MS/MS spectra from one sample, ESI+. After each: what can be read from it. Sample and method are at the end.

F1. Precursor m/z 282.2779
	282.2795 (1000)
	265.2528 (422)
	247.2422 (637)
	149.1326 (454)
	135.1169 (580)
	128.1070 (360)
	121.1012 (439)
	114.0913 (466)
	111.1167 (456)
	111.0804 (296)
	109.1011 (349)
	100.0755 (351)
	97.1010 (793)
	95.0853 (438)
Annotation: Lipid FA 18:1 amide (C18H35NO, [M+H]+), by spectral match. The chain is known only by its carbons and double bonds. RT = 68.8 min.
Annotated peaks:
- 282.2795 C18H36NO+ (precursor)
- 265.2528 C18H33O+ (NH3 lost)
- 247.2422 C18H31+ (H2O + NH3 lost)
- 149.1326 C11H17+
- 135.1169 C10H15+
- 128.1070 C7H14NO+
- 121.1012 C9H13+
- 114.0913 C6H12NO+
- 111.1167 C8H15+
- 111.0804 C7H11O+
- 109.1011 C8H13+
- 100.0755 C5H10NO+
- 97.1010 C7H13+
- 95.0853 C7H11+

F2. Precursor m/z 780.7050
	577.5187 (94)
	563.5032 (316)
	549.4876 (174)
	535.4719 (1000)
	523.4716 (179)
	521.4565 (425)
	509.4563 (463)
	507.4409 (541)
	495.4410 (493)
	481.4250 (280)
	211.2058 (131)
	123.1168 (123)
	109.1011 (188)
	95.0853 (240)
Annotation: triacylglycerol; TG 45:1; C48H90O6; [M+NH4]+. RT = 69.2 min.
Annotated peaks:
- 577.5187 C37H69O4+
- 563.5032 C36H67O4+
- 549.4876 C35H65O4+
- 535.4719 C34H63O4+
- 523.4716 C33H63O4+
- 521.4565 C33H61O4+
- 509.4563 C32H61O4+
- 507.4409 C32H59O4+
- 495.4410 C31H59O4+
- 481.4250 C30H57O4+
- 211.2058 C14H27O+
- 123.1168 C9H15+
- 109.1011 C8H13+
- 95.0853 C7H11+

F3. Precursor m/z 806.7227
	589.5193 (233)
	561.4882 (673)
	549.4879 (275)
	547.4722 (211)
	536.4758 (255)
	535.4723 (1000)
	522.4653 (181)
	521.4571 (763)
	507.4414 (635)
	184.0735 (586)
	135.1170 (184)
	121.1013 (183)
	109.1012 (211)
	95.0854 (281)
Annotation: triacylglycerol; TG 47:2; C50H92O6; [M+NH4]+. RT = 69.2 min.
Annotated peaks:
- 589.5193 C38H69O4+
- 561.4882 C36H65O4+
- 549.4879 C35H65O4+
- 547.4722 C35H63O4+
- 535.4723 C34H63O4+
- 521.4571 C33H61O4+
- 507.4414 C32H59O4+
- 135.1170 C10H15+
- 121.1013 C9H13+
- 109.1012 C8H13+
- 95.0854 C7H11+

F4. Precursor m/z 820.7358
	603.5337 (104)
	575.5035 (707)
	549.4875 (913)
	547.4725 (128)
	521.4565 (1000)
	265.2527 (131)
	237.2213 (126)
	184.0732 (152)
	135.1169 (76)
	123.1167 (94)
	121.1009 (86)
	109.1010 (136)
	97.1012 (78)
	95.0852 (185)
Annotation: Lipid: TG 48:2 (C51H94O6, [M+NH4]+). RT = 69.6 min.
Annotated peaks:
- 603.5337 C39H71O4+
- 575.5035 C37H67O4+
- 549.4875 C35H65O4+
- 547.4725 C35H63O4+
- 521.4565 C33H61O4+
- 265.2527 C18H33O+
- 237.2213 C16H29O+
- 135.1169 C10H15+
- 123.1167 C9H15+
- 121.1009 C9H13+
- 109.1010 C8H13+
- 97.1012 C7H13+
- 95.0852 C7H11+

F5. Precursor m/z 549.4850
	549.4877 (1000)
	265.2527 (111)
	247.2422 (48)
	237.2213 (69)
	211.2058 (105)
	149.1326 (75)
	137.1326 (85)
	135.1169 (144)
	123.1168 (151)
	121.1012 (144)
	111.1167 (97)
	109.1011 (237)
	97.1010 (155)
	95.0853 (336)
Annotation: Ion formula C35H65O4+; adduct and structure open. (p = 0.99). RT = 69.6 min.
Annotated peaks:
- 549.4877 C35H65O4+ (precursor)
- 265.2527 C18H33O+
- 247.2422 C18H31+
- 237.2213 C16H29O+
- 211.2058 C14H27O+
- 149.1326 C11H17+
- 137.1326 C10H17+
- 135.1169 C10H15+
- 123.1168 C9H15+
- 121.1012 C9H13+
- 111.1167 C8H15+
- 109.1011 C8H13+
- 97.1010 C7H13+
- 95.0853 C7H11+

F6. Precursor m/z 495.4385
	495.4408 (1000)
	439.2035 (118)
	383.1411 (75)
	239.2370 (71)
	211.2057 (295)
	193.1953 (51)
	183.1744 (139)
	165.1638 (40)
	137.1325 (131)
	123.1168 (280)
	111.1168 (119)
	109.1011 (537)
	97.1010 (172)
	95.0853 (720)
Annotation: Ion formula C31H59O4+; adduct and structure open. (p = 0.98). RT = 69.6 min.
Annotated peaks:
- 495.4408 C31H59O4+ (precursor)
- 239.2370 C16H31O+
- 211.2057 C14H27O+
- 193.1953 C14H25+
- 183.1744 C12H23O+
- 165.1638 C12H21+
- 137.1325 C10H17+
- 123.1168 C9H15+
- 111.1168 C8H15+
- 109.1011 C8H13+
- 97.1010 C7H13+
- 95.0853 C7H11+

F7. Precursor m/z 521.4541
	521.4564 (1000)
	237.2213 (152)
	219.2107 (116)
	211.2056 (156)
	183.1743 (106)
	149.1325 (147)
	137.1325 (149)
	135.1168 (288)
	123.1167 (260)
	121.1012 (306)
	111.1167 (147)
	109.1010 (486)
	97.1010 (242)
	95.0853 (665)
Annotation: Ion formula C33H61O4+; adduct and structure open. (p = 1.00). RT = 69.6 min.
Annotated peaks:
- 521.4564 C33H61O4+ (precursor)
- 237.2213 C16H29O+
- 219.2107 C16H27+
- 211.2056 C14H27O+
- 183.1743 C12H23O+
- 149.1325 C11H17+
- 137.1325 C10H17+
- 135.1168 C10H15+
- 123.1167 C9H15+
- 121.1012 C9H13+
- 111.1167 C8H15+
- 109.1010 C8H13+
- 97.1010 C7H13+
- 95.0853 C7H11+

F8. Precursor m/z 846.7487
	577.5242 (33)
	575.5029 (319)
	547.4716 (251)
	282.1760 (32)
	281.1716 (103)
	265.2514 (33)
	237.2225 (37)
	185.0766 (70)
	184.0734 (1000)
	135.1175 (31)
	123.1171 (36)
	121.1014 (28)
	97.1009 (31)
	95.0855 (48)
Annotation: [M+NH4]+ of TG 50:3, C53H96O6 (rule-based lipid annotation). Sum composition; the individual chains are not resolved. RT = 69.7 min.
Annotated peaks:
- 575.5029 C37H67O4+
- 547.4716 C35H63O4+
- 95.0855 C7H11+

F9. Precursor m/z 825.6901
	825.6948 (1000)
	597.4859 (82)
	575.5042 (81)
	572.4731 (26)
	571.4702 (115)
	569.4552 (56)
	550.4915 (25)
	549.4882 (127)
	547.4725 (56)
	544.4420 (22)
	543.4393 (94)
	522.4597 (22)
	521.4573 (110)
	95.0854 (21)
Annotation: Ion C51H94NaO6+, likely [M+Na]+ of C51H94O6; structure open. (p = 0.97). RT = 69.7 min.
Annotated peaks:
- 825.6948 C51H94NaO6+ (precursor)
- 597.4859 C37H66NaO4+
- 575.5042 C37H67O4+
- 569.4552 C35H62NaO4+
- 521.4573 C33H61O4+
- 95.0854 C7H11+

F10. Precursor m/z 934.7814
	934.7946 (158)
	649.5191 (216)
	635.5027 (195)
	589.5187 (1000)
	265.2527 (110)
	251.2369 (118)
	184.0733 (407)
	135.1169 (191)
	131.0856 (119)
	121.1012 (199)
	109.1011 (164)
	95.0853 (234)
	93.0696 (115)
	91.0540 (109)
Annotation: Lipid: TG 57:8 (C60H100O6, [M+NH4]+). Sum composition; the individual chains are not resolved. RT = 70.0 min.
Annotated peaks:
- 934.7946 C60H104NO6+ (precursor)
- 649.5191 C43H69O4+
- 635.5027 C42H67O4+
- 589.5187 C38H69O4+
- 265.2527 C18H33O+
- 251.2369 C17H31O+
- 135.1169 C10H15+
- 131.0856 C10H11+
- 121.1012 C9H13+
- 109.1011 C8H13+
- 95.0853 C7H11+
- 93.0696 C7H9+
- 91.0540 C7H7+

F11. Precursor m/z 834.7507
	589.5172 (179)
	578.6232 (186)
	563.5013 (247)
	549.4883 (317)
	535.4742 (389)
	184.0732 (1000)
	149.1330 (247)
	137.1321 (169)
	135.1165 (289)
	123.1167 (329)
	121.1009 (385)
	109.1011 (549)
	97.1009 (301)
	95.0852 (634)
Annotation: triacylglycerol; TG 49:2; C52H96O6; [M+NH4]+. RT = 70.0 min.
Annotated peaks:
- 589.5172 C38H69O4+
- 578.6232 C39H80NO+
- 563.5013 C36H67O4+
- 549.4883 C35H65O4+
- 535.4742 C34H63O4+
- 149.1330 C11H17+
- 137.1321 C10H17+
- 135.1165 C10H15+
- 123.1167 C9H15+
- 121.1009 C9H13+
- 109.1011 C8H13+
- 97.1009 C7H13+
- 95.0852 C7H11+

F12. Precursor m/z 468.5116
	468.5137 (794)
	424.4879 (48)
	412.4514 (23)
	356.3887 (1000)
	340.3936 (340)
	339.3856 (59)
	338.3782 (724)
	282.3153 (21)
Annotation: Ion C31H66NO+, likely [M]+ of C31H66NO; structure open. (p = 0.86). RT = 70.1 min.
Annotated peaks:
- 468.5137 C31H66NO+ (precursor)
- 424.4879 C29H62N+ (C2H4O lost)
- 356.3887 C23H50NO+
- 340.3936 C23H50N+
- 338.3782 C23H48N+

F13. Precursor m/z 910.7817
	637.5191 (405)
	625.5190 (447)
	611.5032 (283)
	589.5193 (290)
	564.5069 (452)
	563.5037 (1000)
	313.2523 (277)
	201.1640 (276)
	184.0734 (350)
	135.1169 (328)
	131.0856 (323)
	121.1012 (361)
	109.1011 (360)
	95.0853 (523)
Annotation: Level 3: TG 55:6 | C58H100O6 | [M+NH4]+. RT = 70.1 min.
Annotated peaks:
- 637.5191 C42H69O4+
- 625.5190 C41H69O4+
- 611.5032 C40H67O4+
- 589.5193 C38H69O4+
- 563.5037 C36H67O4+
- 313.2523 C22H33O+
- 201.1640 C15H21+
- 135.1169 C10H15+
- 131.0856 C10H11+
- 121.1012 C9H13+
- 109.1011 C8H13+
- 95.0853 C7H11+

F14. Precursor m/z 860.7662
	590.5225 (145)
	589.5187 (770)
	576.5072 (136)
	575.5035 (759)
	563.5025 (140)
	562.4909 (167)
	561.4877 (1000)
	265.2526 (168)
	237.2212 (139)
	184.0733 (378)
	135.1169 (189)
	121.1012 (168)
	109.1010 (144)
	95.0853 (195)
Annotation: Level 3: TG 51:3 | C54H98O6 | [M+NH4]+. RT = 70.1 min.
Annotated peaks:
- 589.5187 C38H69O4+
- 575.5035 C37H67O4+
- 563.5025 C36H67O4+
- 561.4877 C36H65O4+
- 265.2526 C18H33O+
- 237.2212 C16H29O+
- 135.1169 C10H15+
- 121.1012 C9H13+
- 109.1010 C8H13+
- 95.0853 C7H11+

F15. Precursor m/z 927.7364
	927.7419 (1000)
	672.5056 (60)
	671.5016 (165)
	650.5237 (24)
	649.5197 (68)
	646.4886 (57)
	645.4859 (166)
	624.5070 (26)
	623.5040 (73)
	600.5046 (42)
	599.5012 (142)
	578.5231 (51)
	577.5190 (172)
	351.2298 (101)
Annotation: Best ion formula, uncertain: C59H100NaO6+. RT = 70.2 min.
Annotated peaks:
- 927.7419 C59H100NaO6+ (precursor)
- 671.5016 C43H68NaO4+
- 351.2298 C22H32NaO2+

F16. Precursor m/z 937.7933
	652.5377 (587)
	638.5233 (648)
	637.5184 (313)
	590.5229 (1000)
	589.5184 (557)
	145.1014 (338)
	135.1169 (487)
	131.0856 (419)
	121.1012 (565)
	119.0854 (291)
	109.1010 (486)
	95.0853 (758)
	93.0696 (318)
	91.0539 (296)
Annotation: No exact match. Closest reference: TG 57:7 ([M+NH4]+ 936.8015), shifted by +0.9952 (+N -CH). 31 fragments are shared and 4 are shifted. Ion C59H105N2O6+, neutral C59H101NO6. The formula is firmer than the structure. RT = 70.2 min.
Annotated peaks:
- 589.5184 C38H69O4+
- 145.1014 C11H13+
- 135.1169 C10H15+
- 131.0856 C10H11+
- 121.1012 C9H13+
- 119.0854 C9H11+
- 109.1010 C8H13+
- 95.0853 C7H11+
- 93.0696 C7H9+
- 91.0539 C7H7+

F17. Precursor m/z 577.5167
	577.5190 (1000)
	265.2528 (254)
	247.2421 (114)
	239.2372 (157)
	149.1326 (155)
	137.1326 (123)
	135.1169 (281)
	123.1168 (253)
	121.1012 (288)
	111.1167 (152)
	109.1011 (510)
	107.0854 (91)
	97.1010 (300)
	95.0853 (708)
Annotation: Ion formula C37H69O4+; adduct and structure open. (p = 1.00). RT = 70.3 min.
Annotated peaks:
- 577.5190 C37H69O4+ (precursor)
- 265.2528 C18H33O+
- 247.2421 C18H31+
- 239.2372 C16H31O+
- 149.1326 C11H17+
- 137.1326 C10H17+
- 135.1169 C10H15+
- 123.1168 C9H15+
- 121.1012 C9H13+
- 111.1167 C8H15+
- 109.1011 C8H13+
- 107.0854 C8H11+
- 97.1010 C7H13+
- 95.0853 C7H11+

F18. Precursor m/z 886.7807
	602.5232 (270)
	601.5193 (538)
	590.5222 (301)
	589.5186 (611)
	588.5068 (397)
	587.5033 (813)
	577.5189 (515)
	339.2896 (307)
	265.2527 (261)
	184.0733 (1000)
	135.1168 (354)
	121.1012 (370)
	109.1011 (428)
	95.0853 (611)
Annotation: triacylglycerol; TG 53:4; C56H100O6; [M+NH4]+. Only the total of carbons and double bonds is known. RT = 70.3 min.
Annotated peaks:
- 601.5193 C39H69O4+
- 589.5186 C38H69O4+
- 587.5033 C38H67O4+
- 577.5189 C37H69O4+
- 339.2896 C21H39O3+
- 265.2527 C18H33O+
- 135.1168 C10H15+
- 121.1012 C9H13+
- 109.1011 C8H13+
- 95.0853 C7H11+

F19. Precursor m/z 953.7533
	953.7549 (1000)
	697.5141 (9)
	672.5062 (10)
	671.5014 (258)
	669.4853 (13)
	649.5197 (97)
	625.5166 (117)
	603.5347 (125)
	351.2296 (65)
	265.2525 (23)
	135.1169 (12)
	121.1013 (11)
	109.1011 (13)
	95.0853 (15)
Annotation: Best ion formula, uncertain: C61H102NaO6+. RT = 70.4 min.
Annotated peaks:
- 953.7549 C61H102NaO6+ (precursor)
- 669.4853 C43H66NaO4+
- 351.2296 C22H32NaO2+
- 265.2525 C18H33O+
- 135.1169 C10H15+
- 121.1013 C9H13+
- 109.1011 C8H13+
- 95.0853 C7H11+

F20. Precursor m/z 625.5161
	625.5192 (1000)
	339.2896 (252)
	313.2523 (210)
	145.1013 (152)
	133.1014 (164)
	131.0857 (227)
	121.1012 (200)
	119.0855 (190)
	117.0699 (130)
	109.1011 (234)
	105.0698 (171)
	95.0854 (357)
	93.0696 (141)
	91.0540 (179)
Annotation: Ion C41H69O4+, likely [M+H-H2O]+ of C41H70O5; structure open. (p = 0.96). RT = 70.6 min.
Annotated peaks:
- 625.5192 C41H69O4+ (precursor)
- 339.2896 C21H39O3+
- 313.2523 C22H33O+
- 145.1013 C11H13+
- 133.1014 C10H13+
- 131.0857 C10H11+
- 121.1012 C9H13+
- 119.0855 C9H11+
- 117.0699 C9H9+
- 109.1011 C8H13+
- 105.0698 C8H9+
- 95.0854 C7H11+
- 93.0696 C7H9+
- 91.0540 C7H7+

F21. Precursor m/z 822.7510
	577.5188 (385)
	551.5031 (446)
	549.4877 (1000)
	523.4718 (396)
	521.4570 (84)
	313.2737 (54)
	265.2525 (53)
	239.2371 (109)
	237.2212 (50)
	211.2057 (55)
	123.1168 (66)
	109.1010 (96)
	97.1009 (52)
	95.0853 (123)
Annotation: Lipid: TG 48:1 (C51H96O6, [M+NH4]+). RT = 70.6 min.
Annotated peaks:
- 577.5188 C37H69O4+
- 551.5031 C35H67O4+
- 549.4877 C35H65O4+
- 523.4718 C33H63O4+
- 521.4570 C33H61O4+
- 313.2737 C19H37O3+
- 265.2525 C18H33O+
- 239.2371 C16H31O+
- 237.2212 C16H29O+
- 211.2057 C14H27O+
- 123.1168 C9H15+
- 109.1010 C8H13+
- 97.1009 C7H13+
- 95.0853 C7H11+

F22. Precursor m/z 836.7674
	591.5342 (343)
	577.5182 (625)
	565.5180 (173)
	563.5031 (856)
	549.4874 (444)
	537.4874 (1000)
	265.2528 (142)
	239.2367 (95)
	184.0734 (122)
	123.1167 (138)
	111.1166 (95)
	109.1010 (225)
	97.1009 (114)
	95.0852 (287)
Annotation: [M+NH4]+ of TG 49:1, C52H98O6 (rule-based lipid annotation). RT = 70.7 min.
Annotated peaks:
- 591.5342 C38H71O4+
- 577.5182 C37H69O4+
- 565.5180 C36H69O4+
- 563.5031 C36H67O4+
- 549.4874 C35H65O4+
- 537.4874 C34H65O4+
- 265.2528 C18H33O+
- 239.2367 C16H31O+
- 123.1167 C9H15+
- 111.1166 C8H15+
- 109.1010 C8H13+
- 97.1009 C7H13+
- 95.0852 C7H11+

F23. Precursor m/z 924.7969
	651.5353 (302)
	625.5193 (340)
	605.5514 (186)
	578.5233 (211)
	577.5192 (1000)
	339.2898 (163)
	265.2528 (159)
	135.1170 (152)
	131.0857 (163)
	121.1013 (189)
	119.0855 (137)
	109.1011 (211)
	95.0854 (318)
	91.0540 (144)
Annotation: Level 3: TG 56:6 | C59H102O6 | [M+NH4]+. RT = 70.8 min.
Annotated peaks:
- 651.5353 C43H71O4+
- 625.5193 C41H69O4+
- 605.5514 C39H73O4+
- 577.5192 C37H69O4+
- 339.2898 C21H39O3+
- 265.2528 C18H33O+
- 135.1170 C10H15+
- 131.0857 C10H11+
- 121.1013 C9H13+
- 119.0855 C9H11+
- 109.1011 C8H13+
- 95.0854 C7H11+
- 91.0540 C7H7+

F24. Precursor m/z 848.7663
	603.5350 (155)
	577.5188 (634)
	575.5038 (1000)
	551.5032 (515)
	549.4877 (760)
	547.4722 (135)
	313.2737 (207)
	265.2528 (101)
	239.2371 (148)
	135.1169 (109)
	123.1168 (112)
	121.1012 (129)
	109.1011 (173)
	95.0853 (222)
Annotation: Lipid: TG 50:2 (C53H98O6, [M+NH4]+). RT = 70.8 min.
Annotated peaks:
- 603.5350 C39H71O4+
- 577.5188 C37H69O4+
- 575.5038 C37H67O4+
- 551.5032 C35H67O4+
- 549.4877 C35H65O4+
- 547.4722 C35H63O4+
- 313.2737 C19H37O3+
- 265.2528 C18H33O+
- 239.2371 C16H31O+
- 135.1169 C10H15+
- 123.1168 C9H15+
- 121.1012 C9H13+
- 109.1011 C8H13+
- 95.0853 C7H11+

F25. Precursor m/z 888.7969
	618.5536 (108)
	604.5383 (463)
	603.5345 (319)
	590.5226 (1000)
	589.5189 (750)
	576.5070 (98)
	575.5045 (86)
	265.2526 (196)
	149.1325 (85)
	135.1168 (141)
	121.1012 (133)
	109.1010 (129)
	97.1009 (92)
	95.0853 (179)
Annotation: triacylglycerol; TG 53:3; C56H102O6; [M+NH4]+. RT = 70.9 min.
Annotated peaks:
- 603.5345 C39H71O4+
- 589.5189 C38H69O4+
- 575.5045 C37H67O4+
- 265.2526 C18H33O+
- 149.1325 C11H17+
- 135.1168 C10H15+
- 121.1012 C9H13+
- 109.1010 C8H13+
- 97.1009 C7H13+
- 95.0853 C7H11+

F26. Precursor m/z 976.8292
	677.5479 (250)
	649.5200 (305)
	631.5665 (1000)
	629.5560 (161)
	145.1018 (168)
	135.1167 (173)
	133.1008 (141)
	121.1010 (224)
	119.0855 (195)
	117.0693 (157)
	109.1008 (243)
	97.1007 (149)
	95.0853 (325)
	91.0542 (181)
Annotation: [M+NH4]+ of TG 60:8, C63H106O6 (rule-based lipid annotation). RT = 70.9 min.
Annotated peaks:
- 677.5479 C45H73O4+
- 649.5200 C43H69O4+
- 631.5665 C41H75O4+
- 629.5560 C44H71NO+•
- 145.1018 C11H13+
- 135.1167 C10H15+
- 133.1008 C10H13+
- 121.1010 C9H13+
- 119.0855 C9H11+
- 117.0693 C9H9+
- 109.1008 C8H13+
- 97.1007 C7H13+
- 95.0853 C7H11+
- 91.0542 C7H7+

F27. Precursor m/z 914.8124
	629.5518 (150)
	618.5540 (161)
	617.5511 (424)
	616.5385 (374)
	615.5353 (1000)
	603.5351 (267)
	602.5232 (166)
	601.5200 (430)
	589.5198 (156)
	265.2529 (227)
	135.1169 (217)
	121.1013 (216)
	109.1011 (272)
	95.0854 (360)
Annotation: Lipid: TG 55:4 (C58H104O6, [M+NH4]+). RT = 71.1 min.
Annotated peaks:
- 629.5518 C41H73O4+
- 617.5511 C40H73O4+
- 615.5353 C40H71O4+
- 603.5351 C39H71O4+
- 601.5200 C39H69O4+
- 589.5198 C38H69O4+
- 265.2529 C18H33O+
- 135.1169 C10H15+
- 121.1013 C9H13+
- 109.1011 C8H13+
- 95.0854 C7H11+

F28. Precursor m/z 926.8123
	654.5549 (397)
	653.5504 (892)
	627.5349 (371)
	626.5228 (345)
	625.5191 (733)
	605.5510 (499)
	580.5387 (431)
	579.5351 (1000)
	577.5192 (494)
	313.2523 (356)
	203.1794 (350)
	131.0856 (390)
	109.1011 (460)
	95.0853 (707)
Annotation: Level 3: TG 56:5 | C59H104O6 | [M+NH4]+. RT = 71.2 min.
Annotated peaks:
- 653.5504 C43H73O4+
- 627.5349 C41H71O4+
- 625.5191 C41H69O4+
- 605.5510 C39H73O4+
- 579.5351 C37H71O4+
- 577.5192 C37H69O4+
- 313.2523 C22H33O+
- 203.1794 C15H23+
- 131.0856 C10H11+
- 109.1011 C8H13+
- 95.0853 C7H11+

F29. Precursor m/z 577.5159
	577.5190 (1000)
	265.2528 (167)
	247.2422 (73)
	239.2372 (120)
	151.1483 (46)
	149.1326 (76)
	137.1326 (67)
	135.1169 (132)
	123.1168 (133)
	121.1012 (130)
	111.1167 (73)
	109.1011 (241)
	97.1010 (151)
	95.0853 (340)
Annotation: Ion formula C37H69O4+; adduct and structure open. (p = 1.00). RT = 71.2 min.
Annotated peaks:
- 577.5190 C37H69O4+ (precursor)
- 265.2528 C18H33O+
- 247.2422 C18H31+
- 239.2372 C16H31O+
- 151.1483 C11H19+
- 149.1326 C11H17+
- 137.1326 C10H17+
- 135.1169 C10H15+
- 123.1168 C9H15+
- 121.1012 C9H13+
- 111.1167 C8H15+
- 109.1011 C8H13+
- 97.1010 C7H13+
- 95.0853 C7H11+

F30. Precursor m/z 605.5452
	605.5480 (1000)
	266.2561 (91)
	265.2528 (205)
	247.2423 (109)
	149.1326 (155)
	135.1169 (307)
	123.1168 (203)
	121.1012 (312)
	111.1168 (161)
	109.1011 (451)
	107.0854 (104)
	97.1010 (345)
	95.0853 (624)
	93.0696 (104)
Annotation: Ion C39H73O4+, likely [M+H-H2O]+ of C39H74O5; structure open. Class: Glycerolipids. (p = 0.93). RT = 71.3 min.
Annotated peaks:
- 605.5480 C39H73O4+ (precursor)
- 265.2528 C18H33O+
- 247.2423 C18H31+
- 149.1326 C11H17+
- 135.1169 C10H15+
- 123.1168 C9H15+
- 121.1012 C9H13+
- 111.1168 C8H15+
- 109.1011 C8H13+
- 107.0854 C8H11+
- 97.1010 C7H13+
- 95.0853 C7H11+
- 93.0696 C7H9+

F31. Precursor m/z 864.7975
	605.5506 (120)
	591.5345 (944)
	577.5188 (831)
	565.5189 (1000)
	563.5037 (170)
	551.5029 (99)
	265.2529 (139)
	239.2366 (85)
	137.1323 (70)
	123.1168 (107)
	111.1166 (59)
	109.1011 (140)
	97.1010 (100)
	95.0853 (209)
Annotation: triacylglycerol; TG 51:1; C54H102O6; [M+NH4]+. RT = 71.5 min.
Annotated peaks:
- 605.5506 C39H73O4+
- 591.5345 C38H71O4+
- 577.5188 C37H69O4+
- 565.5189 C36H69O4+
- 563.5037 C36H67O4+
- 551.5029 C35H67O4+
- 265.2529 C18H33O+
- 239.2366 C16H31O+
- 137.1323 C10H17+
- 123.1168 C9H15+
- 111.1166 C8H15+
- 109.1011 C8H13+
- 97.1010 C7H13+
- 95.0853 C7H11+

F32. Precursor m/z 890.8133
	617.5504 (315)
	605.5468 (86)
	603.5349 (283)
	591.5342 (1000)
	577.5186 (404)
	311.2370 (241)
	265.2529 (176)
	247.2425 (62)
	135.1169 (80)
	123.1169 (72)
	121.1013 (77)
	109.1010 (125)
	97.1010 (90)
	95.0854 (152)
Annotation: triacylglycerol; TG 53:2; C56H104O6; [M+NH4]+. Only the total of carbons and double bonds is known. RT = 71.5 min.
Annotated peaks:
- 617.5504 C40H73O4+
- 603.5349 C39H71O4+
- 591.5342 C38H71O4+
- 577.5186 C37H69O4+
- 311.2370 C22H31O+
- 265.2529 C18H33O+
- 247.2425 C18H31+
- 135.1169 C10H15+
- 123.1169 C9H15+
- 121.1013 C9H13+
- 109.1010 C8H13+
- 97.1010 C7H13+
- 95.0854 C7H11+

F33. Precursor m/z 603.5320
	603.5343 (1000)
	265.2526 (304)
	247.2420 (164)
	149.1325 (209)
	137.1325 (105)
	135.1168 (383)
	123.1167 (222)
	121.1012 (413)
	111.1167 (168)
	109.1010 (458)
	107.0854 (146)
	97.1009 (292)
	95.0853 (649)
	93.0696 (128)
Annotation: Ion formula C39H71O4+; adduct and structure open. (p = 1.00). RT = 71.5 min.
Annotated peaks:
- 603.5343 C39H71O4+ (precursor)
- 265.2526 C18H33O+
- 247.2420 C18H31+
- 149.1325 C11H17+
- 137.1325 C10H17+
- 135.1168 C10H15+
- 123.1167 C9H15+
- 121.1012 C9H13+
- 111.1167 C8H15+
- 109.1010 C8H13+
- 107.0854 C8H11+
- 97.1009 C7H13+
- 95.0853 C7H11+
- 93.0696 C7H9+

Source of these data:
Organism or sample type: Homo sapiens
Mass spectrometer: LTQ Orbitrap Velos
Material: Calu-3 2B4 cells
Time: 0 hours
Treatment: icMERS-CoV infection
Method: lipidomics, positive mode
Study: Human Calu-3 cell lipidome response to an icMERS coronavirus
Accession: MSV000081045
